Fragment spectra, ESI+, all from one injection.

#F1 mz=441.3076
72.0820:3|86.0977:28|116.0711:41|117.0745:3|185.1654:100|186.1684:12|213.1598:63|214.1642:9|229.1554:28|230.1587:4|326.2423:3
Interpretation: Likely formula C22H40N4O5 ([M+H]+, ion C22H41N4O5+). Estimated probability 1.00. Elutes at 4.0 min.
Peaks: 229.1554 = C11H21N2O3+; 213.1598 = C11H21N2O2+; 185.1654 = C10H21N2O+; 116.0711 = C5H10NO2+

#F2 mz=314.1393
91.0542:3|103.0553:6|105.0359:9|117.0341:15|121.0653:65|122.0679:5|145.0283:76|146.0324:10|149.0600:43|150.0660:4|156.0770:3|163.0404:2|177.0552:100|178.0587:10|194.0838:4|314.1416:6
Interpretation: Neutral formula C18H19NO4 ([M+H]+); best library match feruloyltyramine, SMILES N(CCc1ccc(O)cc1)C(=O)C=Cc1ccc(O)c(OC)c1. Elutes at 4.4 min.
Peaks: 314.1416 = C18H20NO4+ (precursor); 177.0552 = C10H9O3+ feruloyl acylium; 163.0404 = C9H7O3+ caffeoyl acylium; 149.0600 = C9H9O2+ (piece *C=Cc1ccc(O)c(OC)c1); 145.0283 = C9H5O2+ loss of C9H15NO2; 121.0653 = C8H9O+ (piece *CCc1ccc(O)cc1); 117.0341 = C8H5O+ loss of C10H15NO3; 103.0553 = C8H7+; 91.0542 = C7H7+ benzyl/tropylium

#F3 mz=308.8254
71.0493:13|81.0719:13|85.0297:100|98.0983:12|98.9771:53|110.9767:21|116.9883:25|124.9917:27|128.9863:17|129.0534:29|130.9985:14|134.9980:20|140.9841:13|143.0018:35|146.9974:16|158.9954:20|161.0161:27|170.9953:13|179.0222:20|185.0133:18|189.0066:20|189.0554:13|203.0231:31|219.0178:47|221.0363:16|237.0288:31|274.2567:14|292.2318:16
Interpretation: Unassigned. Elutes at 4.6 min.

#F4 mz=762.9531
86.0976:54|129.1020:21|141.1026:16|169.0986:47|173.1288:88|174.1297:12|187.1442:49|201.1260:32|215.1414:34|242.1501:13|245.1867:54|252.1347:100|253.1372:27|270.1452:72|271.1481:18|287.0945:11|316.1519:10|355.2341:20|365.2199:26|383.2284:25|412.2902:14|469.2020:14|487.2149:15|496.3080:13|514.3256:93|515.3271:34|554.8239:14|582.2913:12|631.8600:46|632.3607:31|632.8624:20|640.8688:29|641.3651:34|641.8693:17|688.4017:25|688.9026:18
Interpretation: No annotation. Elutes at 4.6 min.

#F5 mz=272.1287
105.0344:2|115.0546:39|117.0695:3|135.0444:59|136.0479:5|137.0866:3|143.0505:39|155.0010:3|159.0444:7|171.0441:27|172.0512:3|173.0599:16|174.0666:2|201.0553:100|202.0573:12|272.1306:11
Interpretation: C16H17NO3, seen as [M+H]+. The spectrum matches Piperyline, C1CCCN1C(=O)C=CC=Cc1ccc2c(c1)OCO2 (MSI level 2). (Organoheterocyclic compounds / Benzodioxoles). Elutes at 5.6 min.
Peaks: 272.1306 = C16H18NO3+ (precursor); 201.0553 = C12H9O3+ (piece *C(=O)C=CC=Cc1ccc2c(c1)OCO2); 173.0599 = C11H9O2+ (piece *C=CC=Cc1ccc2c(c1)OCO2); 171.0441 = C11H7O2+ loss of C5H11NO; 159.0444 = C10H7O2+ loss of C6H11NO; 143.0505 = C10H7O+ loss of C6H11NO2; 135.0444 = C8H7O2+ loss of C8H11NO; 117.0695 = C9H9+ loss of C7H9NO3; 115.0546 = C9H7+ loss of C7H11NO3; 105.0344 = C7H5O+ loss of C9H13NO2

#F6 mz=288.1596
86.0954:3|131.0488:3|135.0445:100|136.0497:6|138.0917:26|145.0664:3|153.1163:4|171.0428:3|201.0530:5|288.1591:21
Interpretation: Neutral formula C17H21NO3 ([M+H]+); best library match Piperanine, SMILES O=C(C=CCCc1ccc2c(c1)OCO2)N1CCCCC1. Belongs to Organoheterocyclic compounds / Benzodioxoles. Elutes at 6.0 min.
Peaks: 288.1591 = C17H22NO3+ (precursor); 138.0917 = C8H12NO+ (piece *C=CC(=O)N1CCCCC1); 135.0445 = C8H7O2+ methylenedioxybenzyl or methoxybenzoyl; 131.0488 = C9H7O+ loss of C8H15NO2

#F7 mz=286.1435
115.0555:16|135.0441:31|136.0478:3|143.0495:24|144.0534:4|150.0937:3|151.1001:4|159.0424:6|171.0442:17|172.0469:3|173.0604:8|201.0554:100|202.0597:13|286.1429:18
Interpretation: Piperine, C17H19NO3, [M+H]+, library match (level 2). SMILES O=C(C=CC=Cc1ccc2c(c1)OCO2)N1CCCCC1. Elutes at 6.0 min.
Peaks: 286.1429 = C17H20NO3+ (precursor); 201.0554 = C12H9O3+ (piece *C(=O)C=CC=Cc1ccc2c(c1)OCO2); 173.0604 = C11H9O2+ (piece *C=CC=Cc1ccc2c(c1)OCO2); 171.0442 = C11H7O2+ loss of C6H13NO; 143.0495 = C10H7O+ loss of C7H13NO2; 135.0441 = C8H7O2+ loss of C9H13NO; 115.0555 = C9H7+ loss of C8H13NO3

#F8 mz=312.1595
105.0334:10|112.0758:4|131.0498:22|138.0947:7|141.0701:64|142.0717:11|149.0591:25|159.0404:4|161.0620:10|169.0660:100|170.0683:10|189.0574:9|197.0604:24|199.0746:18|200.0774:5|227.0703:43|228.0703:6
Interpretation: Composition C19H22NO3+; not identified further. Estimated probability 1.00. Elutes at 6.6 min.
Peaks: 227.0703 = C14H11O3+ loss of C5H11N; 197.0604 = C13H9O2+ loss of C6H13NO; 169.0660 = C12H9O+ loss of C7H13NO2; 141.0701 = C11H9+ loss of C8H13NO3; 131.0498 = C9H7O+ loss of C10H15NO2; 112.0758 = C6H10NO+; 105.0334 = C7H5O+

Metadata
Source given for the study: food metagenome
Acquired on: maXis
Preparation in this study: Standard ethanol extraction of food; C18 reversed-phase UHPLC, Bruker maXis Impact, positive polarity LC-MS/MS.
Sample: material: food; extract: ethanol; food item: Potato; method: C18 RP-UHPLC, positive polarity, maXis Impact
Data set: GFOP - Food - Plate9 complex
